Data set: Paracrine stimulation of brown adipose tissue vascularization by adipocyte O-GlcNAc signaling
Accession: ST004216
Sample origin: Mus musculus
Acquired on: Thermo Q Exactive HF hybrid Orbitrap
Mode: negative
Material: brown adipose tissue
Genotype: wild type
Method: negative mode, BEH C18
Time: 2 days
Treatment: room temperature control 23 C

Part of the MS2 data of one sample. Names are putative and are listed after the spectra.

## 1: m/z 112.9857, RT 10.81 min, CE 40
MZ = 60.9663 i = 9; MZ = 68.9957 i = 100 assignment = CF3-; MZ = 69.0346 i = 12; MZ = 77.0895 i = 11; MZ = 84.9906 i = 12 assignment = CF3O-
## 2: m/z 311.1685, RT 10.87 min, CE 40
MZ = 79.9572 i = 2; MZ = 81.0390 i = 1; MZ = 170.0044 i = 1; MZ = 183.0121 i = 44 assignment = C8H7O3S-; MZ = 184.0199 i = 2; MZ = 197.0278 i = 2 assignment = C9H9O3S-; MZ = 208.2490 i = 1; MZ = 216.0092 i = 1; MZ = 223.2371 i = 1; MZ = 311.1686 i = 100 assignment = C17H27O3S- (precursor)
## 3: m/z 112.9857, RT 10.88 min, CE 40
MZ = 68.9957 i = 100 assignment = CF3-; MZ = 74.0895 i = 13; MZ = 84.9908 i = 25 assignment = CF3O-
## 4: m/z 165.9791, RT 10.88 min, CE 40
MZ = 57.9755 i = 3 assignment = CNS-; MZ = 102.0351 i = 3 assignment = C7H4N-; MZ = 122.0329 i = 4; MZ = 134.0071 i = 22 assignment = C7H4NS-; MZ = 165.9792 i = 100 assignment = C7H4NS2- (precursor)
## 5: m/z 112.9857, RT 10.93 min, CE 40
MZ = 68.9957 i = 100 assignment = CF3-; MZ = 71.0178 i = 10; MZ = 81.9531 i = 10; MZ = 95.9990 i = 9
## 6: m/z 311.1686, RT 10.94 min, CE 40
MZ = 78.9592 i = 1; MZ = 79.9573 i = 1; MZ = 134.0099 i = 1; MZ = 146.9609 i = 1; MZ = 183.0121 i = 47 assignment = C8H7O3S-; MZ = 184.0199 i = 3; MZ = 197.0279 i = 2; MZ = 239.0752 i = 1; MZ = 311.1686 i = 100 assignment = C17H27O3S- (precursor)
## 7: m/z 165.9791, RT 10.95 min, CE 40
MZ = 57.9755 i = 5 assignment = CNS-; MZ = 71.0920 i = 1; MZ = 102.0349 i = 3 assignment = C7H4N-; MZ = 122.0329 i = 5; MZ = 134.0071 i = 22 assignment = C7H4NS-; MZ = 165.9792 i = 100 assignment = C7H4NS2- (precursor)
## 8: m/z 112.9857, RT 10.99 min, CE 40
MZ = 57.0649 i = 12; MZ = 68.9958 i = 100 assignment = CF3-; MZ = 85.0295 i = 11
## 9: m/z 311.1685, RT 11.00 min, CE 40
MZ = 81.9018 i = 1; MZ = 100.9036 i = 1; MZ = 119.0504 i = 1; MZ = 170.0043 i = 2; MZ = 183.0121 i = 46 assignment = C8H7O3S-; MZ = 184.0198 i = 3; MZ = 197.0276 i = 2 assignment = C9H9O3S-; MZ = 311.1686 i = 100 assignment = C17H27O3S- (precursor)
## 10: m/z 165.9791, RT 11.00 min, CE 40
MZ = 57.9755 i = 5 assignment = CNS-; MZ = 102.0349 i = 3 assignment = C7H4N-; MZ = 111.8431 i = 1; MZ = 122.0325 i = 2; MZ = 134.0071 i = 25 assignment = C7H4NS-; MZ = 165.9791 i = 100 assignment = C7H4NS2- (precursor)
## 11: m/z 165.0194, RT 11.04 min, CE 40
MZ = 96.8615 i = 3; MZ = 96.9694 i = 2; MZ = 121.0296 i = 100 assignment = C7H5O2-; MZ = 134.0072 i = 9; MZ = 165.0198 i = 8 assignment = C8H5O4- (precursor)
## 12: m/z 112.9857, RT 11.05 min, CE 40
MZ = 68.9957 i = 100 assignment = CF3-; MZ = 78.0195 i = 16; MZ = 84.9909 i = 22 assignment = CF3O-; MZ = 102.0545 i = 15

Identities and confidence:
1 (112.9857): The ion is C2F3O2-.
2 (311.1685): Ion C17H27O3S-, likely [M-H]- of C17H28O3S; structure open.
Chance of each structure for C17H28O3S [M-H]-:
  13% 4-undecan-3-ylbenzenesulfonic acid, CCCCCCCCC(CC)c1ccc(S(=O)(=O)O)cc1
  11% 4-undecan-6-ylbenzenesulfonic acid, CCCCCC(CCCCC)c1ccc(S(=O)(=O)O)cc1
  7% C11-LAS, CCCCCCC(CCCC)c1ccc(S(=O)(=O)O)cc1
  7% 4-undecan-2-ylbenzenesulfonic acid, CCCCCCCCCC(C)c1ccc(S(=O)(=O)O)cc1
  62% other
3 (112.9857): The ion is C2F3O2-. Likely class: Carboxylic acids and derivatives.
4 (165.9791): C7H5NS2, seen as [M-H]-; assigned to 2-Mercaptobenzothiazole, Sc1nc2ccccc2s1. Likely class: Benzothiazoles.
Chance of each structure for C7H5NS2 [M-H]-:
  93% 2-Mercaptobenzothiazole, Sc1nc2ccccc2s1
  7% other
5 (112.9857): The ion is C2F3O2-. Likely class: Carboxylic acids and derivatives.
6 (311.1686): Ion C17H27O3S-, likely [M-H]- of C17H28O3S; structure open.
Chance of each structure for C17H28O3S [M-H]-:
  13% 4-undecan-3-ylbenzenesulfonic acid, CCCCCCCCC(CC)c1ccc(S(=O)(=O)O)cc1
  11% 4-undecan-6-ylbenzenesulfonic acid, CCCCCC(CCCCC)c1ccc(S(=O)(=O)O)cc1
  7% C11-LAS, CCCCCCC(CCCC)c1ccc(S(=O)(=O)O)cc1
  7% 4-undecan-2-ylbenzenesulfonic acid, CCCCCCCCCC(C)c1ccc(S(=O)(=O)O)cc1
  62% other
7 (165.9791): C7H5NS2, seen as [M-H]-; assigned to 2-Mercaptobenzothiazole, Sc1nc2ccccc2s1.
Chance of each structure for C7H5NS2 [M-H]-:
  93% 2-Mercaptobenzothiazole, Sc1nc2ccccc2s1
  7% other
8 (112.9857): The ion is C2F3O2-. Likely class: Carboxylic acids and derivatives.
9 (311.1685): Ion C17H27O3S-, likely [M-H]- of C17H28O3S; structure open.
Chance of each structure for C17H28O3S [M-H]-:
  13% 4-undecan-3-ylbenzenesulfonic acid, CCCCCCCCC(CC)c1ccc(S(=O)(=O)O)cc1
  11% 4-undecan-6-ylbenzenesulfonic acid, CCCCCC(CCCCC)c1ccc(S(=O)(=O)O)cc1
  7% C11-LAS, CCCCCCC(CCCC)c1ccc(S(=O)(=O)O)cc1
  7% 4-undecan-2-ylbenzenesulfonic acid, CCCCCCCCCC(C)c1ccc(S(=O)(=O)O)cc1
  62% other
10 (165.9791): C7H5NS2, seen as [M-H]-; assigned to 2-Mercaptobenzothiazole, Sc1nc2ccccc2s1.
Chance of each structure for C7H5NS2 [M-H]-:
  93% 2-Mercaptobenzothiazole, Sc1nc2ccccc2s1
  7% other
11 (165.0194): Ion C8H5O4-, likely [M-H]- of C8H6O4; structure open.
Chance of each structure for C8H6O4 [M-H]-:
  34% Terephthalic acid, O=C(O)c1ccc(C(=O)O)cc1
  66% other
12 (112.9857): The ion is C2F3O2-.
